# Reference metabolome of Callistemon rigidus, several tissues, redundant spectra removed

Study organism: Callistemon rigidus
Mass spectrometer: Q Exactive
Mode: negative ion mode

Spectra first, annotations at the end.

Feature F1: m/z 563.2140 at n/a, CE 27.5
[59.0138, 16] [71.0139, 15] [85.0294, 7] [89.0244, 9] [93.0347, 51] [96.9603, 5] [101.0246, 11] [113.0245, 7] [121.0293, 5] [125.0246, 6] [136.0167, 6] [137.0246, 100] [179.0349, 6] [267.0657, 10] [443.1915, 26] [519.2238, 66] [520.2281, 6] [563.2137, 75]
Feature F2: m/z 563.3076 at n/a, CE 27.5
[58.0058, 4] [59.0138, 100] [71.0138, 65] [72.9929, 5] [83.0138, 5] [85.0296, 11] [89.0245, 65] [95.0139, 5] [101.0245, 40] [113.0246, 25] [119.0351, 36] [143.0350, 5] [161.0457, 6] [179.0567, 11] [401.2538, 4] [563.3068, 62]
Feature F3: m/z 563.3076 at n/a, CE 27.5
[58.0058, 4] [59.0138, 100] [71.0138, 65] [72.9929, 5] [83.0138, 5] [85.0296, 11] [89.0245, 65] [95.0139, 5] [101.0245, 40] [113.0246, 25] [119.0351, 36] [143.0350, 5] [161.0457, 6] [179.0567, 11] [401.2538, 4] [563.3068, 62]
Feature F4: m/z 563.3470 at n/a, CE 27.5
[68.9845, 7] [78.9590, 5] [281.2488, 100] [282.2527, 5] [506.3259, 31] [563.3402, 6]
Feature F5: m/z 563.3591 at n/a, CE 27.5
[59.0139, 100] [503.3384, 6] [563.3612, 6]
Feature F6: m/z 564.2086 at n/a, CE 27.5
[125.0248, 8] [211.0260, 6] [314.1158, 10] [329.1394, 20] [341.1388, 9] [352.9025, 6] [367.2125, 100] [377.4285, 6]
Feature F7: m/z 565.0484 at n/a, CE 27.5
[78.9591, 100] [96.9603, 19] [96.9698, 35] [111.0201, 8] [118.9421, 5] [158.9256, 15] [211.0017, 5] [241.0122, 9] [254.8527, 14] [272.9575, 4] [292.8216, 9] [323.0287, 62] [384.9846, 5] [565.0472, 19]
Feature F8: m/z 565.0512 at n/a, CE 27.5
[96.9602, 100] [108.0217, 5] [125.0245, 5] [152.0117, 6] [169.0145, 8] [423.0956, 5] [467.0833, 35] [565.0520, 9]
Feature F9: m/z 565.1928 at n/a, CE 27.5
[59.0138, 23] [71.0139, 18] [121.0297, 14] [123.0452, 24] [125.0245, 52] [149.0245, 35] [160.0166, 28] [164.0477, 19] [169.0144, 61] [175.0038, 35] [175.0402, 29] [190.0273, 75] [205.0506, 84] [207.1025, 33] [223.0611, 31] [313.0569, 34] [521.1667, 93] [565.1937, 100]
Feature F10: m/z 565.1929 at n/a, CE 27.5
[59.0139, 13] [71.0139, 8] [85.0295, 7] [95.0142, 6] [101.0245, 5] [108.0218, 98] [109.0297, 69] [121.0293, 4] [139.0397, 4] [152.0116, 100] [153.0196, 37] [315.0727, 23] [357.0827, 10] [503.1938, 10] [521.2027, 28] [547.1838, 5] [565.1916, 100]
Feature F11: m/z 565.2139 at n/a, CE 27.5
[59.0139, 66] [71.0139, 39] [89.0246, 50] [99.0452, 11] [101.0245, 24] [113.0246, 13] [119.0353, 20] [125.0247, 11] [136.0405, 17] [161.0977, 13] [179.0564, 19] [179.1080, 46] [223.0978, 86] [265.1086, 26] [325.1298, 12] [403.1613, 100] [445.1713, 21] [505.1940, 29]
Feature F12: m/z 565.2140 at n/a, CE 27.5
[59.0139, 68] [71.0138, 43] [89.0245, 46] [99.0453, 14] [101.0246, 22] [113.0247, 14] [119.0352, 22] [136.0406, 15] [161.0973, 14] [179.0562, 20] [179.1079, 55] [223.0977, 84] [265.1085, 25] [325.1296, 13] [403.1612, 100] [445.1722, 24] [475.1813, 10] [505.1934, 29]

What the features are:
F1 (563.2140): Likely formula C28H36O12 ([M-H]-, ion C28H35O12-).
Chance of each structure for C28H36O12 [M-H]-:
- CC(C=CC1(O)C2(C)COC1(C)CC(OC1OC(COC(=O)c3ccc(O)cc3)C(O)C(O)C1O)C2)=CC(=O)O (in silico): 0.11
- none of these: 0.89
Peak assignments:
- 59.0138 C2H3O2-
- 71.0139 C3H3O2-
- 85.0294 C4H5O2-
- 89.0244 C3H5O3-
- 93.0347 C6H5O-
- 101.0246 C4H5O3-
- 113.0245 C5H5O3-
- 121.0293 C7H5O2-
- 125.0246 C6H5O3-
- 137.0246 C7H5O3-
- 179.0349 C9H7O4-
- 267.0657 C16H11O4-
- 443.1915 C21H31O10- loss of C7H4O2
- 519.2238 C27H35O10- loss of CO2
- 563.2137 C28H35O12- (precursor)
F2 (563.3076): Ion formula C27H47O12-; adduct and structure open. Confidence 0.99.
Peak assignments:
- 59.0138 C2H3O2-
- 71.0138 C3H3O2-
- 72.9929 C2HO3-
- 83.0138 C4H3O2-
- 85.0296 C4H5O2-
- 89.0245 C3H5O3-
- 95.0139 C5H3O2-
- 101.0245 C4H5O3-
- 113.0246 C5H5O3-
- 119.0351 C4H7O4-
- 143.0350 C6H7O4-
- 161.0457 C6H9O5-
- 179.0567 C6H11O6-
- 401.2538 C21H37O7- loss of C6H10O5
- 563.3068 C27H47O12- (precursor)
F3 (563.3076): Ion formula C27H47O12-; adduct and structure open.
Peak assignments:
- 59.0138 C2H3O2-
- 71.0138 C3H3O2-
- 72.9929 C2HO3-
- 83.0138 C4H3O2-
- 85.0296 C4H5O2-
- 89.0245 C3H5O3-
- 95.0139 C5H3O2-
- 101.0245 C4H5O3-
- 113.0246 C5H5O3-
- 119.0351 C4H7O4-
- 143.0350 C6H7O4-
- 161.0457 C6H9O5-
- 179.0567 C6H11O6-
- 401.2538 C21H37O7- loss of C6H10O5
- 563.3068 C27H47O12- (precursor)
F4 (563.3470): Likely formula C27H53N2O8P ([M-H]-, ion C27H52N2O8P-). Class: Glycerophospholipids.
Chance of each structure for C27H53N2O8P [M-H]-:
- CCCCCCCCC=CCCCCCCCC(=O)OCC(COP(=O)(O)OCCN(C)C)OC(=O)NC (in silico): 0.13
- none of these: 0.87
Peak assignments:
- 78.9590 O3P-
- 281.2488 C18H33O2-
- 506.3259 C25H49NO7P- loss of C2H3NO
F5 (563.3591): Ion formula C32H51O8-; adduct and structure open.
Peak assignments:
- 59.0139 C2H3O2-
- 503.3384 C30H47O6- loss of C2H4O2
- 563.3612 C32H51O8- (precursor)
F6 (564.2086): Level 4: C27H35NO12 | [M-H]-.
Peak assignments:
- 125.0248 C6H5O3-
- 211.0260 C9H7O6-
- 314.1158 C18H18O5-•
- 329.1394 C19H21O5-
- 341.1388 C20H21O5-
F7 (565.0484): Uridine diphosphate glucose, C15H24N2O17P2, [M-H]-, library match (level 2). SMILES O=c1ccn(C2OC(COP(=O)(O)OP(=O)(O)OC3OC(CO)C(O)C(O)C3O)C(O)C2O)c(=O)[nH]1 Regioisomers cannot be ruled out by MS2. Belongs to Pyrimidine nucleotides.
Peak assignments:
- 78.9591 O3P-
- 96.9698 H2O4P-
- 111.0201 C4H3N2O2-
- 211.0017 C5H8O7P-
- 241.0122 C6H10O8P-
- 272.9575 C5H7O9P2-
- 323.0287 C9H12N2O9P-
- 384.9846 C9H11N2O11P2- loss of C6H12O6
- 565.0472 C15H23N2O17P2- (precursor)
F8 (565.0512): No annotation.
F9 (565.1928): Likely formula C27H34O13 ([M-H]-, ion C27H33O13-).
Chance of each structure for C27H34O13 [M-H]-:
- COc1cc(C=CC(=O)OCC2OC(OCC3C(=O)OCC4C(CO)=CCC34)C(O)C(O)C2O)cc(OC)c1O: 0.07
- COc1cc(C=CC(=O)OCC2OC(OCC3=CCC4C(CO)C(=O)OCC34)C(O)C(O)C2O)cc(OC)c1O: 0.06
- none of these: 0.87
Peak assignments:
- 59.0138 C2H3O2-
- 71.0139 C3H3O2-
- 121.0297 C7H5O2-
- 123.0452 C7H7O2-
- 125.0245 C6H5O3-
- 149.0245 C8H5O3-
- 164.0477 C9H8O3-•
- 169.0144 C7H5O5-
- 175.0402 C10H7O3-
- 190.0273 C10H6O4-•
- 205.0506 C11H9O4-
- 207.1025 C12H15O3-
- 223.0611 C11H11O5-
- 313.0569 C13H13O9-
- 521.1667 C25H29O12- loss of C2H4O
- 565.1937 C27H33O13- (precursor)
F10 (565.1929): Likely formula C27H34O13 ([M-H]-, ion C27H33O13-). Confidence 0.85.
Peak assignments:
- 59.0139 C2H3O2-
- 71.0139 C3H3O2-
- 85.0295 C4H5O2-
- 95.0142 C5H3O2-
- 101.0245 C4H5O3-
- 108.0218 C6H4O2-•
- 109.0297 C6H5O2-
- 121.0293 C7H5O2-
- 139.0397 C7H7O3-
- 152.0116 C7H4O4-•
- 153.0196 C7H5O4-
- 315.0727 C13H15O9-
- 357.0827 C15H17O10-
- 503.1938 C26H31O10- loss of CH2O3
- 521.2027 C26H33O11- loss of CO2
- 547.1838 C27H31O12- loss of H2O
- 565.1916 C27H33O13- (precursor)
F11 (565.2139): Ion formula C24H37O15-; adduct and structure open.
Peak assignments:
- 59.0139 C2H3O2-
- 71.0139 C3H3O2-
- 89.0246 C3H5O3-
- 99.0452 C5H7O2-
- 101.0245 C4H5O3-
- 113.0246 C5H5O3-
- 119.0353 C4H7O4-
- 125.0247 C6H5O3-
- 161.0977 C11H13O-
- 179.0564 C6H11O6-
- 179.1080 C11H15O2-
- 223.0978 C12H15O4-
- 265.1086 C14H17O5-
- 325.1298 C16H21O7-
- 403.1613 C18H27O10- loss of C6H10O5
- 445.1713 C20H29O11- loss of C4H8O4
- 505.1940 C22H33O13- loss of C2H4O2
F12 (565.2140): Ion formula C24H37O15-; adduct and structure open. Confidence 1.00.
Peak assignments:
- 59.0139 C2H3O2-
- 71.0138 C3H3O2-
- 89.0245 C3H5O3-
- 99.0453 C5H7O2-
- 101.0246 C4H5O3-
- 113.0247 C5H5O3-
- 119.0352 C4H7O4-
- 161.0973 C11H13O-
- 179.0562 C6H11O6-
- 179.1079 C11H15O2-
- 223.0977 C12H15O4-
- 265.1085 C14H17O5-
- 325.1296 C16H21O7-
- 403.1612 C18H27O10- loss of C6H10O5
- 445.1722 C20H29O11- loss of C4H8O4
- 475.1813 C21H31O12- loss of C3H6O3
- 505.1934 C22H33O13- loss of C2H4O2
